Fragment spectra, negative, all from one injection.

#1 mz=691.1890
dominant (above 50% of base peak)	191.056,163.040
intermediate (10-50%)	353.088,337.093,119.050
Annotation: Composition C32H35O17-; not identified further. Likely class: Organooxygen compounds. Energy setting: 27.5.
Peak formulas, by exact mass: m/z 119.050 C8H7O- | m/z 163.040 C9H7O3- | m/z 191.056 C7H11O6- | m/z 337.093 C16H17O8- | m/z 353.088 C16H17O9-

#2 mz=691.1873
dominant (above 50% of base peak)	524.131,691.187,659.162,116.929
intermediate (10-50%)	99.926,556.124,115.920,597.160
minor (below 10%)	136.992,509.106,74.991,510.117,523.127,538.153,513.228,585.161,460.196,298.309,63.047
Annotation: No confident match or formula. Energy setting: 27.5.

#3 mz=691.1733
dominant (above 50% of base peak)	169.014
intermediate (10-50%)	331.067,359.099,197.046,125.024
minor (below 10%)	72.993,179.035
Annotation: Best ion formula, uncertain: C28H35O20-. Energy setting: 27.5.
Peak formulas, by exact mass: m/z 72.993 C2HO3- | m/z 125.024 C6H5O3- | m/z 169.014 C7H5O5- | m/z 179.035 C9H7O4- | m/z 197.046 C9H9O5- | m/z 331.067 C13H15O10- | m/z 359.099 C15H19O10-

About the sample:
Source given for the study: Coptis chinensis
Mass spectrometer: Q Exactive
Title: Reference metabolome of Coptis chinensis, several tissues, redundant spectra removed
